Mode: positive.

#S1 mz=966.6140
55.055/5 [C4H7+] 72.081/69 [C4H10N+] 84.045/20 [C4H6NO+] 86.097/100 [C5H12N+] 102.055/16 [C4H8NO2+] 118.087/6 [C5H12NO2+] 130.051/11 [C5H8NO3+] 140.144/4 156.102/3 169.099/4 171.150/4 [C9H19N2O+] 181.159/4 [C12H21O+] 183.113/7 [C9H15N2O2+] 185.165/40 [C10H21N2O+] 187.108/10 [C8H15N2O3+] 198.186/6 [C12H24NO+] 199.145/7 [C10H19N2O2+] 199.181/8 [C11H23N2O+] 201.124/33 [C9H17N2O3+] 213.160/28 [C11H21N2O2+] 215.103/8 [C9H15N2O4+] 227.176/9 [C12H23N2O2+] 229.118/11 [C10H17N2O4+] 231.171/5 [C11H23N2O3+] 255.172/4 [C13H23N2O3+] 269.187/4 [C14H25N2O3+] 282.181/5 [C14H24N3O3+] 282.209/3 283.166/3 310.203/12 312.227/3 314.170/4 328.187/14 [C15H26N3O5+] 328.215/11 [C18H26N5O+] 381.248/3 427.258/4
ID: The ion is C48H84N7O13+. Estimated probability 0.97. Observed at 652 s.

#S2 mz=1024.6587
69.070/3 72.081/25 [C4H10N+] 84.045/24 [C4H6NO+] 86.097/100 [C5H12N+] 91.885/4 101.072/2 102.055/15 [C4H8NO2+] 130.051/12 [C5H8NO3+] 132.103/4 [C6H14NO2+] 142.123/2 152.107/3 154.160/3 155.119/2 169.135/3 183.113/3 185.166/7 [C10H21N2O+] 187.145/41 [C9H19N2O2+] 197.129/3 199.181/12 [C11H23N2O+] 201.124/24 [C9H17N2O3+] 213.161/4 215.104/4 215.139/23 [C10H19N2O3+] 227.176/4 229.119/7 229.153/3 245.187/6 [C12H25N2O3+] 255.171/5 [C13H23N2O3+] 271.166/2 314.210/2 328.187/5 [C15H26N3O5+] 338.236/3 352.249/4 370.260/3 626.430/2 845.479/2
ID: The ion is C51H90N7O14+. Estimated probability 0.99. Observed at 652 s.

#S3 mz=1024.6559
55.055/3 72.081/22 [C4H10N+] 74.061/3 84.045/21 [C4H6NO+] 84.081/3 86.097/100 [C5H12N+] 87.100/2 95.086/3 101.071/2 102.055/14 [C4H8NO2+] 130.050/8 [C5H8NO3+] 132.102/5 [C6H14NO2+] 152.107/2 183.114/4 185.165/7 [C10H21N2O+] 187.145/35 [C9H19N2O2+] 197.129/3 199.181/13 [C11H23N2O+] 201.124/30 [C9H17N2O3+] 213.161/4 215.139/21 [C10H19N2O3+] 227.176/6 [C12H23N2O2+] 229.119/11 [C10H17N2O4+] 240.233/3 243.136/3 245.187/5 [C12H25N2O3+] 255.173/3 271.166/3 283.201/3 314.208/4 [C15H28N3O4+] 328.187/5 [C15H26N3O5+] 338.235/2 352.248/4 370.260/3 375.433/2 396.140/2
ID: The ion is C51H90N7O14+. Likely class: Peptidomimetics. Estimated probability 0.99. Observed at 654 s.

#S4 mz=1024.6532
72.081/20 [C4H10N+] 84.045/23 [C4H6NO+] 86.097/100 [C5H12N+] 89.060/3 102.055/15 [C4H8NO2+] 130.050/10 [C5H8NO3+] 135.955/4 185.166/7 [C10H21N2O+] 187.145/23 [C9H19N2O2+] 199.181/13 [C11H23N2O+] 199.856/3 201.124/20 [C9H17N2O3+] 215.139/15 [C10H19N2O3+] 227.176/6 [C12H23N2O2+] 229.120/6 245.187/4 [C12H25N2O3+] 328.187/4 [C15H26N3O5+] 352.251/7 [C21H30N5+] 394.090/4 788.498/3
ID: Ion C51H90N7O14+, likely [M+H]+ of C51H89N7O14; structure open. Likely class: Peptidomimetics. Estimated probability 0.96. Observed at 655 s.

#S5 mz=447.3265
67.055/24 [C5H7+] 79.055/24 [C6H7+] 81.070/63 [C6H9+] 91.054/18 [C7H7+] 93.070/83 [C7H9+] 95.086/80 [C7H11+] 105.070/58 [C8H9+] 107.086/69 [C8H11+] 109.101/37 [C8H13+] 119.086/58 [C9H11+] 121.101/58 [C9H13+] 131.086/45 [C10H11+] 133.101/77 [C10H13+] 135.117/47 [C10H15+] 139.076/31 [C8H11O2+] 143.086/25 [C11H11+] 145.102/100 [C11H13+] 147.117/57 [C11H15+] 149.133/24 [C11H17+] 157.102/29 [C12H13+] 159.117/52 [C12H15+] 161.133/32 [C12H17+] 171.117/45 [C13H15+] 173.133/35 [C13H17+] 183.117/29 [C14H15+] 185.133/56 [C14H17+] 187.149/29 [C14H19+] 189.164/18 [C14H21+] 195.117/18 [C15H15+] 197.133/31 [C15H17+] 199.148/33 [C15H19+] 211.148/21 [C16H19+] 213.164/20 [C16H21+] 225.164/18 [C17H21+] 239.180/18 [C18H23+] 447.327/65 [precursor]
ID: Formula only (level 4): ion C31H43O2+; adduct uncertain. Observed at 657 s.

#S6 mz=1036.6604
72.081/13 84.045/9 [C4H6NO+] 86.097/100 [C5H12N+] 102.056/7 [C4H8NO2+] 130.050/3 [C5H8NO3+] 132.103/3 [C6H14NO2+] 170.174/2 183.114/4 185.167/5 199.181/15 [C11H23N2O+] 201.124/21 [C9H17N2O3+] 223.170/6 [C14H23O2+] 226.897/3 227.175/11 [C12H23N2O2+] 229.120/6 [C11H13N6+] 245.187/5 [C12H25N2O3+] 328.188/4 342.204/4 370.224/3 441.269/3 559.816/3
ID: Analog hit: Surfactin B | CC(C)CCCCCCCCC1CC(=O)NC(CCC(=O)O)C(=O)NC(CC(C)C)C(=O)NC(CC(C)C)C(=O)NC(C(C)C)C(=O)NC(CC(=O)O)C(=O)NC(CC(C)C)C(=O)NC(CC(C)C)C(=O)O1 | [M+H]+ | delta +13.9793 | +O -H2. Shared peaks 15, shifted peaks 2. Likely C52H89N7O14, observed as [M+H]+. The formula is firmer than the structure. Observed at 658 s.

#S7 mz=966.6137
50.041/4 55.055/6 [C4H7+] 72.081/100 [C4H10N+] 84.045/36 [C4H6NO+] 86.097/90 [C5H12N+] 102.055/20 [C4H8NO2+] 130.050/8 [C5H8NO3+] 169.097/6 [C8H13N2O2+] 183.113/7 [C9H15N2O2+] 185.165/60 [C10H21N2O+] 198.185/8 [C12H24NO+] 201.124/28 [C9H17N2O3+] 204.911/5 213.160/38 [C11H21N2O2+] 229.119/19 [C10H17N2O4+] 231.172/6 [C11H23N2O3+] 239.213/7 [C14H27N2O+] 241.156/5 [C12H21N2O3+] 255.170/10 285.850/5 310.203/18 328.184/10 [C10H26N5O7+] 328.219/12 [C11H30N5O6+] 456.987/6
ID: The ion is C48H84N7O13+. Likely class: Peptidomimetics. Estimated probability 0.97. Observed at 658 s.

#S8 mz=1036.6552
52.991/2 72.081/9 84.045/12 [C4H6NO+] 86.097/100 [C5H12N+] 91.885/5 102.055/9 [C4H8NO2+] 127.908/3 130.050/5 [C5H8NO3+] 132.103/5 [C6H14NO2+] 154.159/4 [C10H20N+] 183.112/5 [C9H15N2O2+] 185.167/4 199.181/17 [C11H23N2O+] 201.124/22 [C9H17N2O3+] 223.170/4 [C14H23O2+] 227.176/14 [C12H23N2O2+] 229.119/5 [C10H17N2O4+] 245.188/4 328.187/4 [C15H26N3O5+] 465.301/4 920.166/3
ID: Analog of Surfactin B (CC(C)CCCCCCCCC1CC(=O)NC(CCC(=O)O)C(=O)NC(CC(C)C)C(=O)NC(CC(C)C)C(=O)NC(C(C)C)C(=O)NC(CC(=O)O)C(=O)NC(CC(C)C)C(=O)NC(CC(C)C)C(=O)O1); mass difference +13.9793, +O -H2. 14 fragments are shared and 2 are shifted. That gives C52H89N7O14 ([M+H]+). The link is tentative. Observed at 658 s.

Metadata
Source given for the study: AH 48
Acquired on: Q Exactive
Study: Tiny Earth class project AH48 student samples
Tags: Tiny Earth, AH 48, student experiment
MassIVE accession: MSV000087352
